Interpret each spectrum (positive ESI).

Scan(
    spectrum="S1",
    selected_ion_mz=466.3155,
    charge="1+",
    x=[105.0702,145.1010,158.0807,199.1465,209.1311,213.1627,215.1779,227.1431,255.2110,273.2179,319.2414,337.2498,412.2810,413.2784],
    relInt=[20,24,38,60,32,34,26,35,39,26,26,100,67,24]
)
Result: Composition C26H44NO6+; not identified further. Likely class: Steroids and steroid derivatives. tR 287 s.
Annotated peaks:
- 105.0702 C8H9+
- 145.1010 C11H13+
- 158.0807 C7H12NO3+
- 199.1465 C15H19+
- 209.1311 C16H17+
- 213.1627 C16H21+
- 215.1779 C16H23+
- 227.1431 C16H19O+
- 255.2110 C19H27+
- 319.2414 C24H31+
- 337.2498 C24H33O+
- 412.2810 C26H38NO3+ loss of 3 H2O

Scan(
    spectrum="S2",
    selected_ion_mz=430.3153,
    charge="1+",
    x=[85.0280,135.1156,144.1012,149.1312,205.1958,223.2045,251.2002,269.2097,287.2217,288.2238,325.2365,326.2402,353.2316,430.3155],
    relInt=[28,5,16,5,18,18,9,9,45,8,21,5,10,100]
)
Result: Lipid: CAR 16:1;O2 (C23H43NO6, [M+H]+). tR 310 s.
Annotated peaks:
- 85.0280 C4H5O2+
- 135.1156 C10H15+
- 144.1012 C7H14NO2+
- 149.1312 C11H17+
- 223.2045 C15H27O+
- 251.2002 C16H27O2+
- 269.2097 C16H29O3+
- 287.2217 C16H31O4+
- 325.2365 C19H33O4+
- 353.2316 C20H33O5+ loss of C3H11NO
- 430.3155 C23H44NO6+ (precursor)

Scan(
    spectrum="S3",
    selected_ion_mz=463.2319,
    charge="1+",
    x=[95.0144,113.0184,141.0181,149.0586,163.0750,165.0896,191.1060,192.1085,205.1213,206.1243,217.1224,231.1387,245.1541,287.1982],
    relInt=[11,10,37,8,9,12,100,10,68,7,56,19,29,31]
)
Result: Composition C25H35O8+; not identified further. tR 326 s.
Annotated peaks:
- 141.0181 C6H5O4+
- 149.0586 C9H9O2+
- 163.0750 C10H11O2+
- 165.0896 C10H13O2+
- 191.1060 C12H15O2+
- 205.1213 C13H17O2+
- 217.1224 C14H17O2+
- 287.1982 C19H27O2+

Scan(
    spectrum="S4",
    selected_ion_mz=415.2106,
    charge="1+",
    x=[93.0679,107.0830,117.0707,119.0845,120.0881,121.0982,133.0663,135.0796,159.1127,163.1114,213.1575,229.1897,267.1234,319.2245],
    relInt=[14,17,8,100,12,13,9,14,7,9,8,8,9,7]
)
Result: Composition C24H31O6+; not identified further. tR 331 s.
Annotated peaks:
- 119.0845 C9H11+
- 135.0796 C9H11O+
- 163.1114 C11H15O+
Candidates, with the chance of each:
- Gelomulide O, CC(=O)OC1CC(OC(C)=O)C2(C)C(CCC34OC3C3=C(C)C(=O)OC3CC42)C1(C)C as [M+H-H2O]+ 0.13
- CCc1ccc(C2OC3COC(c4ccc(CC)cc4)OC3C(C(O)CO)O2)cc1 as [M+H]+ 0.08
- Dimethyldibenzylidene sorbitol, Cc1ccc(C2OC3COC(c4ccc(C)c(C)c4)OC3C(C(O)CO)O2)cc1C as [M+H]+ 0.07
- none of these 0.72

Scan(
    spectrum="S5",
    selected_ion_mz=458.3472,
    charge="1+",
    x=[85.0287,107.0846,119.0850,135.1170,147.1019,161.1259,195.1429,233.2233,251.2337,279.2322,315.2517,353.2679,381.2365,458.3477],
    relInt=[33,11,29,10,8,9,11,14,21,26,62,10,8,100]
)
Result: [M+H]+ of CAR 18:1;O2, C25H47NO6 (rule-based lipid annotation). tR 342 s.
Annotated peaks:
- 85.0287 C4H5O2+
- 107.0846 C8H11+
- 119.0850 C9H11+
- 135.1170 C10H15+
- 147.1019 C7H15O3+
- 279.2322 C18H31O2+
- 315.2517 C18H35O4+
- 353.2679 C21H37O4+
- 458.3477 C25H48NO6+ (precursor)

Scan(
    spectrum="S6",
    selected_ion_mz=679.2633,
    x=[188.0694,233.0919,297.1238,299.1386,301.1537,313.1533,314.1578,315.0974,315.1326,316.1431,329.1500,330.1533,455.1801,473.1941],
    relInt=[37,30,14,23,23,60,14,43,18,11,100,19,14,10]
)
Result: Unassigned. tR 352 s.

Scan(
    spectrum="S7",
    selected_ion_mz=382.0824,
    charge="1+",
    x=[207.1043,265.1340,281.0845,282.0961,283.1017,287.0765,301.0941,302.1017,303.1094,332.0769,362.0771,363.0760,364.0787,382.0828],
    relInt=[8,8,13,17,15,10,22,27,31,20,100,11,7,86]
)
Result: [M+H]+ of celecoxib (C17H14F3N3O2S); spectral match. Cc1ccc(-c2cc(C(F)(F)F)nn2-c2ccc(S(N)(=O)=O)cc2)cc1. tR 360 s.
Annotated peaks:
- 281.0845 C17H12FNO2+•
- 283.1017 C17H13F2N2+ loss of H2FNO2S
- 301.0941 C17H12F3N2+ from *c1ccc(-n2nc(C(F)(F)F)cc2-c2ccc(C)cc2)cc1
- 302.1017 C17H13F3N2+•
- 303.1094 C17H14F3N2+ from *c1ccc(-n2nc(C(F)(F)F)cc2-c2ccc(C)cc2)cc1
- 362.0771 C17H14F2N3O2S+ loss of HF
- 382.0828 C17H15F3N3O2S+ (precursor)

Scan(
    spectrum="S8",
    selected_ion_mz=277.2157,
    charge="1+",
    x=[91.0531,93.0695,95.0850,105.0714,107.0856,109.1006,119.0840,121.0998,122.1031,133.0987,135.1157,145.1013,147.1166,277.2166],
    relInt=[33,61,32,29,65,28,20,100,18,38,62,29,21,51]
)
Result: Composition C18H29O2+; not identified further. Likely class: Fatty Acyls. tR 382 s.
Annotated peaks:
- 91.0531 C7H7+
- 93.0695 C7H9+
- 95.0850 C7H11+
- 107.0856 C8H11+
- 109.1006 C8H13+
- 119.0840 C9H11+
- 121.0998 C9H13+
- 135.1157 C10H15+
- 145.1013 C11H13+
- 147.1166 C11H15+
- 277.2166 C18H29O2+ (precursor)

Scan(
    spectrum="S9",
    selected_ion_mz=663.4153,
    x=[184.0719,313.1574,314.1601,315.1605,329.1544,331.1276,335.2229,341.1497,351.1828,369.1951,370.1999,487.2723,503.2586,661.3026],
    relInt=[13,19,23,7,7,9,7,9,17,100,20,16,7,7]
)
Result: Unassigned. tR 385 s.

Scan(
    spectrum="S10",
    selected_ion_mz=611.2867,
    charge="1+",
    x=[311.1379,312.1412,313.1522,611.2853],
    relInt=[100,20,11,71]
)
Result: Ion C35H39N4O6+, likely [M+H]+ of C35H38N4O6; structure open. Likely class: Tetrapyrroles and derivatives. tR 388 s.
Annotated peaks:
- 311.1379 C18H19N2O3+
- 313.1522 C18H21N2O3+
- 611.2853 C35H39N4O6+ (precursor)
Candidates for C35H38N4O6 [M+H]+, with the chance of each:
- C=CC1=C(C)C(C=c2[nH]c(=Cc3[nH]c(C=C4NC(=O)C(C)=C4C=C)c(C)c3CCC(=O)OC)c(CCC(=O)OC)c2C)=NC1=O 0.30
- C=CC1=C(C)C(C=C2NC(=O)C(CCC(=O)OC)=C2C)=NC1=Cc1[nH]c(C=C2NC(=O)C(CCC(=O)OC)=C2C)c(C=C)c1C 0.04
- C=CC1=C(C)C(=O)NC1=Cc1[nH]c(C=c2[nH]c(=CC3=NC(=O)C(C)=C3C=C)c(C)c2CCC(=O)OC)c(CCC(=O)OC)c1C 0.03
- none of these 0.63

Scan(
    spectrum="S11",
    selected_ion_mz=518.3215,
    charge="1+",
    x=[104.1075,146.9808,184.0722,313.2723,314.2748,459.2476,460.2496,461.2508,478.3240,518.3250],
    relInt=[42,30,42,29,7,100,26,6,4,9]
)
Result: C24H50NO7P, [M+Na]+: LPC 16:0 or an isomer (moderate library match). Branching and the place of the chain on the backbone are not determined. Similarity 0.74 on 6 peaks. tR 392 s.
Annotated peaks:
- 104.1075 C5H14NO+
- 146.9808 C2H5NaO4P+
- 313.2723 C19H37O3+
- 459.2476 C21H41NaO7P+ loss of C3H9N
- 518.3250 C24H50NNaO7P+ (precursor)

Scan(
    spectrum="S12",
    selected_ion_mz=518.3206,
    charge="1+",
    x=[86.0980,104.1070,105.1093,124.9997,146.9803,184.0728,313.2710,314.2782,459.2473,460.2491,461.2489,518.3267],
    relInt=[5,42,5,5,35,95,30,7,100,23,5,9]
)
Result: [M+Na]+ of C24H50NO7P. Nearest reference: LPC 16:0; the fit is partial. The spectrum gives chain length, not branching or attachment site. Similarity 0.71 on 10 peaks. tR 396 s.
Annotated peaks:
- 104.1070 C5H14NO+
- 146.9803 C2H5NaO4P+
- 313.2710 C19H37O3+
- 459.2473 C21H41NaO7P+ loss of C3H9N

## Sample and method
Organism or sample type: Homo sapiens
Instrument: maXis
Run details: material: plasma
Dataset: S aureus infection biomarkers
